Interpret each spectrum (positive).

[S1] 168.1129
(168.1117, 48) = C8H14N3O+ precursor,(151.0968, 21),
(150.1025, 10) = C8H12N3+ (loss of H2O),(127.0867, 22) = C6H11N2O+ (loss of C2H3N),
(127.0607, 8),(127.0503, 25),
(126.1026, 100) = C6H12N3+ (loss of C2H2O),(126.0772, 30),
(126.0662, 60) = C5H8N3O+ (loss of C3H6),(125.1075, 10) = C7H13N2+ (loss of HNCO),
(125.0906, 25),(125.0822, 77),
(124.0870, 17) = C6H10N3+ (loss of C2H4O),(123.0916, 43) = C7H11N2+ (loss of CH3NO),
(122.0713, 43) = C6H8N3+ (loss of C2H6O),(121.0762, 19) = C7H9N2+ (loss of CH5NO),
(110.0966, 8) = C7H12N+ (loss of CH2N2O),(110.0601, 21) = C6H8NO+ (loss of C2H6N2),
(109.0761, 68) = C6H9N2+ (loss of C2H5NO),(97.0760, 10) = C5H9N2+ (loss of C3H5NO),
(89.0599, 39),(86.0602, 17) = C4H8NO+ (loss of C4H6N2),
(85.0763, 18) = C4H9N2+ (loss of C4H5NO),(84.0558, 8) = C3H6N3+ (loss of C5H8O),
(83.0606, 8) = C4H7N2+ (loss of C4H7NO),(69.0452, 24) = C3H5N2+ (loss of C5H9NO),
(68.0498, 25) = C4H6N+,(59.0608, 41) = C2H7N2+
Call: Ion formula C8H14N3O+; adduct and structure open. Estimated probability 0.96. Retention 187 s.

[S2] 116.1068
(116.1070, 31) = C6H14NO+ precursor,(99.0804, 4) = C6H11O+ (loss of NH3),
(98.0964, 49) = C6H12N+ (loss of H2O),(98.0714, 4),
(98.0604, 2),(85.0397, 25),
(81.0700, 5) = C6H9+ (loss of H2O + NH3),(76.0395, 12),
(75.0556, 16),(74.0966, 28) = C4H12N+ (loss of C2H2O),
(74.0603, 13) = C3H8NO+ (loss of C3H6),(73.0763, 87),
(72.0810, 55) = C4H10N+ (loss of C2H4O),(72.0560, 3),
(72.0447, 3),(71.0606, 23),
(70.0654, 49) = C4H8N+ (loss of C2H6O),(60.0642, 3),
(60.0448, 15) = C2H6NO+ (loss of C4H8),(59.0608, 40),
(58.0656, 100) = C3H8N+ (loss of C3H6O),(56.0499, 46) = C3H6N+ (loss of C3H8O),
(55.0548, 3)
Call: Ion formula C6H14NO+; adduct and structure open. Estimated probability 1.00. Retention 200 s.

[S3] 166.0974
(166.0971, 65) = C8H12N3O+ precursor,(149.0820, 8),
(149.0705, 3),(148.0869, 22) = C8H10N3+ (loss of H2O),
(125.0819, 48),(125.0709, 11) = C6H9N2O+ (loss of C2H3N),
(124.0869, 100) = C6H10N3+ (loss of C2H2O),(123.0913, 4) = C7H11N2+ (loss of HNCO),
(107.0601, 4) = C6H7N2+ (loss of C2H5NO),(83.0604, 28) = C4H7N2+ (loss of C4H5NO),
(59.0608, 6) = C2H7N2+
Call: Ion formula C8H12N3O+; adduct and structure open. Estimated probability 0.99. Retention 206 s.

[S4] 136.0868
(136.0869, 100) = C7H10N3+ precursor,(121.0884, 3),
(121.0636, 1),(120.0804, 1),
(120.0548, 1),(120.0446, 1),
(119.0603, 5) = C7H7N2+ (loss of NH3),(118.0652, 1),
(110.0788, 1),(110.0713, 1) = C5H8N3+ (loss of C2H2),
(109.0760, 24) = C6H9N2+ (loss of HCN),(108.0807, 8),
(108.0557, 2) = C5H6N3+ (loss of C2H4),(96.0807, 2) = C6H10N+ (loss of CN2),
(96.0682, 5),(96.0555, 1),
(95.0604, 12) = C5H7N2+ (loss of C2H3N),(94.0652, 4) = C6H8N+ (loss of CH2N2),
(91.0542, 3),(83.0606, 1),
(68.0499, 1)
Call: Ion formula C7H10N3+; adduct and structure open. Estimated probability 1.00. Retention 194 s.

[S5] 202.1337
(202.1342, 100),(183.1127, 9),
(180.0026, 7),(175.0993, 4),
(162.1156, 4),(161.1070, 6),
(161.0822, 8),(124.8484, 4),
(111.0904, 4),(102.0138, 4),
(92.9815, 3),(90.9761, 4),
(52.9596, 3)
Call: Not annotated. Retention 199 s.

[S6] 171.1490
(171.1490, 100) = C9H19N2O+ precursor,(148.9779, 5),
(130.0611, 19),(129.9880, 8),
(112.0756, 5) = C6H10NO+ (loss of C3H9N),(100.1122, 21) = C6H14N+ (loss of C3H5NO),
(89.0709, 80) = C3H9N2O+ (loss of C6H10),(83.0859, 8) = C6H11+ (loss of C3H8N2O),
(72.0446, 43) = C3H6NO+ (loss of C6H13N),(62.9821, 61),
(56.9317, 5)
Call: C9H19N2O+; most likely C9H18N2O as [M+H]+. No structure assigned. Estimated probability 0.96. Retention 220 s.
Candidates for C9H18N2O [M+H]+, with the chance of each: 3-Cyclohexyl-1,1-dimethylurea, CN(C)C(=O)NC1CCCCC1, p=0.16 | other, p=0.84

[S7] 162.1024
(162.1025, 100) = C9H12N3+ precursor,(160.0874, 1),
(148.1733, 1),(147.0791, 3) = C8H9N3+•,
(146.0958, 1),(146.0826, 1),
(146.0714, 2) = C8H8N3+ (loss of CH4),(145.0760, 1) = C9H9N2+ (loss of NH3),
(144.0553, 1),(140.0815, 1),
(136.0871, 3) = C7H10N3+ (loss of C2H2),(135.0920, 5) = C8H11N2+ (loss of HCN),
(135.0661, 1),(134.0964, 1),
(134.0711, 3) = C7H8N3+ (loss of C2H4),(123.0791, 1),
(122.0839, 4) = C7H10N2+•,(122.0713, 11) = C6H8N3+ (loss of C3H4),
(121.0762, 5) = C7H9N2+ (loss of C2H3N),(120.0551, 1) = C6H6N3+ (loss of C3H6),
(119.0603, 1) = C7H7N2+ (loss of C2H5N),(105.0700, 1) = C8H9+ (loss of CH3N3),
(105.0334, 1),(95.0602, 1) = C5H7N2+ (loss of C4H5N),
(94.0652, 1) = C6H8N+ (loss of C3H4N2),(83.9293, 1),
(80.9479, 1),(80.0495, 1) = C5H6N+ (loss of C4H6N2)
Call: Ion formula C9H12N3+; adduct and structure open. Estimated probability 1.00. Retention 187 s.

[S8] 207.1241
(207.1245, 39) = C10H15N4O+ precursor,(190.0975, 15) = C10H12N3O+ (loss of NH3),
(166.0976, 29) = C8H12N3O+ (loss of C2H3N),(165.1136, 100) = C8H13N4+ (loss of C2H2O),
(164.1185, 4) = C9H14N3+ (loss of HNCO),(161.0827, 4),
(149.0710, 18) = C8H9N2O+ (loss of C2H6N2),(149.0605, 4),
(148.0870, 23) = C8H10N3+ (loss of C2H5NO),(147.0921, 5) = C9H11N2+ (loss of CH4N2O),
(125.0820, 4),(125.0712, 5) = C6H9N2O+ (loss of C4H6N2),
(124.0870, 39) = C6H10N3+ (loss of C4H5NO),(121.0754, 4),
(115.9643, 6),(107.0604, 5) = C6H7N2+,
(83.0605, 18) = C4H7N2+,(80.9481, 6),
(73.0651, 28) = C4H9O+,(59.0497, 6) = C3H7O+,
(58.0656, 5) = C3H8N+
Call: Ion formula C10H15N4O+; adduct and structure open. Estimated probability 0.99. Retention 187 s.

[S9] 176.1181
(176.1180, 100) = C10H14N3+ precursor,(136.0865, 5) = C7H10N3+ (loss of C3H4),
(135.0909, 6) = C8H11N2+ (loss of C2H3N),(135.0013, 3),
(134.0958, 4) = C9H12N+ (loss of CH2N2),(134.0707, 14) = C7H8N3+ (loss of C3H6),
(107.9666, 7),(83.0603, 2) = C4H7N2+ (loss of C6H7N),
(82.9534, 2),(75.0814, 3),
(62.0455, 3)
Call: Ion formula C10H14N3+; adduct and structure open. Estimated probability 0.94. Retention 220 s.

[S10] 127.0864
(127.0867, 66) = C6H11N2O+ precursor,(110.0967, 2),
(110.0600, 5) = C6H8NO+ (loss of NH3),(109.0763, 4) = C6H9N2+ (loss of H2O),
(99.0917, 5) = C5H11N2+ (loss of CO),(86.0967, 4),
(86.0602, 9) = C4H8NO+ (loss of C2H3N),(85.0761, 47) = C4H9N2+ (loss of C2H2O),
(85.0398, 5) = C3H5N2O+ (loss of C3H6),(84.0808, 7) = C5H10N+ (loss of HNCO),
(84.0556, 2),(84.0446, 2),
(82.0652, 4),(81.0448, 100) = C4H5N2+ (loss of C2H6O),
(69.0702, 5) = C5H9+ (loss of CH2N2O),(69.0337, 14) = C4H5O+ (loss of C2H6N2),
(68.0498, 10) = C4H6N+ (loss of C2H5NO),(60.0448, 9) = C2H6NO+ (loss of C4H5N),
(59.0608, 40) = C2H7N2+ (loss of C4H4O),(58.0655, 12) = C3H8N+ (loss of C3H3NO)
Call: C6H11N2O+; most likely C6H10N2O as [M+H]+. No structure assigned. Estimated probability 0.75. Retention 195 s.

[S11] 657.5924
(640.5882, 4),(639.5822, 23) = C42H75N2O2+ (loss of H2O),
(428.2202, 4),(401.3533, 35) = C26H45N2O+,
(385.3361, 4),(384.3250, 59) = C26H42NO+,
(375.3369, 31) = C24H43N2O+,(367.2964, 5) = C21H39N2O3+,
(359.3138, 23),(358.3109, 100) = C24H40NO+,
(355.2983, 5) = C25H39O+,(253.9329, 3),
(173.1339, 4),(131.0856, 20) = C10H11+,
(122.0968, 14) = C8H12N+,(117.0700, 16) = C9H9+,
(105.0699, 98) = C8H9+,(95.0855, 4) = C7H11+,
(87.1158, 3),(81.0703, 4),
(73.0037, 3)
Call: Best ion formula, uncertain: C42H77N2O3+. Estimated probability 0.65. Retention 224 s.

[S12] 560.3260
(543.3002, 22) = C24H47O13+ (loss of NH3),(520.2571, 8),
(519.2628, 23),(513.8320, 6),
(403.3921, 6),(357.1475, 8),
(323.6778, 7),(321.3020, 6),
(301.0604, 6),(270.3408, 7),
(243.0060, 5),(230.7657, 5),
(177.1123, 13) = C8H17O4+,(173.0805, 9) = C8H13O4+,
(155.0703, 23) = C8H11O3+,(151.0970, 5) = C6H15O4+,
(133.0859, 69) = C6H13O3+,(129.0540, 7) = C6H9O3+,
(125.0599, 9) = C7H9O2+,(111.0441, 32) = C6H7O2+,
(99.0441, 32) = C5H7O2+,(89.0597, 100) = C4H9O2+,
(87.0442, 37) = C4H7O2+,(69.0339, 21) = C4H5O+
Call: C24H50NO13+; most likely C24H46O13 as [M+NH4]+. No structure assigned. Estimated probability 0.94. Retention 186 s.

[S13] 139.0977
(139.0976, 100) = C6H11N4+ precursor,(122.0962, 4),
(122.0711, 7) = C6H8N3+ (loss of NH3),(121.0759, 11),
(116.9716, 6),(111.0915, 4),
(111.0551, 2),(110.0963, 3),
(110.0713, 1) = C5H8N3+ (loss of CH3N),(99.0915, 1) = C5H11N2+ (loss of CN2),
(99.0551, 4),(98.0963, 5),
(98.0714, 14) = C4H8N3+ (loss of C2H3N),(98.0606, 5),
(97.0760, 12) = C5H9N2+ (loss of CH2N2),(96.0805, 3),
(94.0650, 4),(84.0558, 1) = C3H6N3+ (loss of C3H5N),
(83.0605, 1) = C4H7N2+ (loss of C2H4N2),(82.0650, 2) = C5H8N+ (loss of CH3N3),
(81.0447, 4) = C4H5N2+ (loss of C2H6N2),(80.0496, 4) = C5H6N+ (loss of CH5N3),
(70.0653, 4) = C4H8N+ (loss of C2H3N3),(69.0449, 3) = C3H5N2+ (loss of C3H6N2),
(59.0608, 3) = C2H7N2+ (loss of C4H4N2),(58.0655, 1) = C3H8N+ (loss of C3H3N3),
(57.0452, 7) = C2H5N2+ (loss of C4H6N2),(56.0500, 6) = C3H6N+ (loss of C3H5N3)
Call: Ion formula C6H11N4+; adduct and structure open. Estimated probability 1.00. Retention 186 s.

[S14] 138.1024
(138.1023, 100) = C7H12N3+ precursor,(123.0788, 1),
(122.0711, 1) = C6H8N3+ (loss of CH4),(121.1009, 2),
(121.0759, 5) = C7H9N2+ (loss of NH3),(121.0393, 1),
(120.0807, 1),(111.0914, 2) = C6H11N2+ (loss of HCN),
(111.0549, 2),(110.0962, 2),
(110.0712, 2) = C5H8N3+ (loss of C2H4),(109.0757, 1) = C6H9N2+ (loss of CH3N),
(98.0964, 1) = C6H12N+ (loss of CN2),(98.0711, 2) = C4H8N3+ (loss of C3H4),
(98.0598, 3),(97.0760, 11) = C5H9N2+ (loss of C2H3N),
(96.0808, 4) = C6H10N+ (loss of CH2N2),(96.0553, 2) = C4H6N3+ (loss of C3H6),
(95.0602, 2) = C5H7N2+ (loss of C2H5N),(94.0650, 2) = C6H8N+ (loss of CH4N2),
(83.0604, 1) = C4H7N2+ (loss of C3H5N),(82.0652, 1) = C5H8N+ (loss of C2H4N2),
(80.0494, 2) = C5H6N+ (loss of C2H6N2),(79.0544, 1) = C6H7+ (loss of CH5N3),
(70.0654, 1) = C4H8N+ (loss of C3H4N2),(69.0450, 1) = C3H5N2+ (loss of C4H7N),
(57.0451, 2) = C2H5N2+ (loss of C5H7N),(56.0498, 3) = C3H6N+ (loss of C4H6N2)
Call: Ion formula C7H12N3+; adduct and structure open. Estimated probability 1.00. Retention 191 s.

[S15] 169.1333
(169.1334, 100) = C9H17N2O+ precursor,(153.1022, 2) = C8H13N2O+ (loss of CH4),
(151.1223, 2) = C9H15N2+ (loss of H2O),(151.0966, 2),
(127.1227, 6) = C7H15N2+ (loss of C2H2O),(127.1066, 2),
(127.0866, 7) = C6H11N2O+ (loss of C3H6),(127.0614, 2),
(127.0502, 2),(126.1026, 13),
(126.0659, 6),(124.0869, 2),
(123.0916, 25) = C7H11N2+ (loss of C2H6O),(122.0711, 6),
(111.0549, 2) = C5H7N2O+ (loss of C4H10),(110.0962, 3) = C7H12N+ (loss of C2H5NO),
(110.0600, 6) = C6H8NO+ (loss of C3H9N),(109.0760, 7) = C6H9N2+ (loss of C3H8O),
(89.0598, 5),(86.0601, 2) = C4H8NO+ (loss of C5H9N),
(85.0760, 2) = C4H9N2+ (loss of C5H8O),(85.0394, 2) = C3H5N2O+ (loss of C6H12),
(84.0558, 2),(70.0655, 2) = C4H8N+ (loss of C5H9NO),
(69.0701, 2) = C5H9+,(68.0498, 2) = C4H6N+,
(60.0448, 2) = C2H6NO+,(59.0607, 10) = C2H7N2+
Call: Ion formula C9H17N2O+; adduct and structure open. Estimated probability 0.96. Retention 188 s.

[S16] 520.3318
(503.3083, 8) = C22H47O12+ (loss of NH3),(395.2881, 7),
(244.2188, 6),(242.7486, 7),
(177.1119, 26) = C8H17O4+,(133.0858, 57) = C6H13O3+,
(89.0597, 100) = C4H9O2+,(67.9162, 6),
(59.0496, 27) = C3H7O+
Call: [M+NH4]+ of C22H46O12: undecaethylene glycol, OCCOCCOCCOCCOCCOCCOCCOCCOCCOCCOCCO, or an isomer much like it. Estimated probability 0.93. Retention 200 s.
Candidates for C22H46O12 [M+NH4]+, with the chance of each: undecaethylene glycol, OCCOCCOCCOCCOCCOCCOCCOCCOCCOCCOCCO, p=0.46 | other, p=0.54

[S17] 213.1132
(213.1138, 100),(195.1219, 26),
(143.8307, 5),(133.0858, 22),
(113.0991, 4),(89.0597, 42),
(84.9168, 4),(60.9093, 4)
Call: No confident match or formula. Retention 214 s.

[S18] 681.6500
(663.6380, 4) = C42H83N2O3+ (loss of H2O),(646.6331, 14),
(645.6288, 55) = C42H81N2O2+ (loss of 2 H2O),(382.3882, 12),
(381.3838, 100) = C24H49N2O+,(365.3615, 4),
(364.3574, 28) = C24H46NO+,(117.1386, 17) = C6H17N2+,
(100.1120, 84) = C6H14N+,(83.0856, 5) = C6H11+,
(55.0548, 3)
Call: C42H85N2O4+; most likely C42H84N2O4 as [M+H]+. No structure assigned. Estimated probability 0.98. Retention 202 s.
Candidates for C42H84N2O4 [M+H]+, with the chance of each: CCCCCCC(O)CCCCCCCCCCC(=O)NCCCCCCNC(=O)CCCCCCCCCCC(O)CCCCCC, p=0.30 | other, p=0.70

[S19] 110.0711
(110.0713, 100) = C5H8N3+ precursor,(95.0729, 1),
(94.0653, 1),(93.0699, 1),
(93.0447, 4) = C5H5N2+ (loss of NH3),(92.0495, 1),
(84.0807, 1),(83.0604, 4) = C4H7N2+ (loss of HCN),
(82.0652, 2),(81.0449, 1) = C4H5N2+ (loss of CH3N),
(80.0495, 1),(70.0654, 2) = C4H8N+ (loss of CN2),
(69.0450, 7) = C3H5N2+ (loss of C2H3N),(68.0497, 2) = C4H6N+ (loss of CH2N2),
(56.0499, 1) = C3H6N+ (loss of C2H2N2)
Call: Ion formula C5H8N3+; adduct and structure open. Estimated probability 1.00. Retention 198 s.

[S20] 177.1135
(177.1142, 100) = C9H13N4+ precursor,(137.0943, 4) = C7H11N3+•,
(136.0871, 28) = C7H10N3+ (loss of C2H3N),(135.0917, 7) = C8H11N2+ (loss of CH2N2),
(135.0668, 5) = C6H7N4+ (loss of C3H6),(134.0709, 5) = C7H8N3+ (loss of C2H5N),
(123.0202, 5),(119.0491, 4),
(116.8409, 5),(83.0605, 4) = C4H7N2+ (loss of C5H6N2),
(77.0238, 5),(68.9004, 4),
(58.9807, 4)
Call: Ion formula C9H13N4+; adduct and structure open. Estimated probability 0.98. Retention 207 s.

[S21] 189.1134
(189.1137, 100) = C10H13N4+ precursor,(174.0905, 1),
(173.0820, 5) = C9H9N4+ (loss of CH4),(172.0868, 14) = C10H10N3+ (loss of NH3),
(171.0927, 1),(162.1027, 2) = C9H12N3+ (loss of HCN),
(161.0813, 1) = C8H9N4+ (loss of C2H4),(149.0952, 1),
(149.0822, 5) = C7H9N4+ (loss of C3H4),(149.0706, 2),
(148.0865, 15) = C8H10N3+ (loss of C2H3N),(148.0757, 2),
(147.9310, 2),(147.0917, 4) = C9H11N2+ (loss of CH2N2),
(123.9645, 5),(121.9730, 2),
(111.0814, 1),(108.0550, 1) = C5H6N3+ (loss of C5H7N),
(107.9670, 2),(107.0601, 2) = C6H7N2+ (loss of C4H6N2),
(106.9047, 5),(80.9480, 2),
(69.0448, 1) = C3H5N2+
Call: Ion formula C10H13N4+; adduct and structure open. Estimated probability 1.00. Retention 192 s.

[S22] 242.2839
(242.2845, 100) = C16H36N+ precursor,(226.0819, 5),
(201.1130, 7),(200.1183, 4),
(137.0628, 4),(85.1015, 6) = C6H13+,
(71.0860, 16) = C5H11+,(57.0703, 18) = C4H9+
Call: Ion formula C16H36N+; adduct and structure open. Estimated probability 1.00. Retention 187 s.

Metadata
Instrument: Q Exactive
Method: C18 Polar column, Q Exactive, LC-MS/MS
Run type: blank
Title: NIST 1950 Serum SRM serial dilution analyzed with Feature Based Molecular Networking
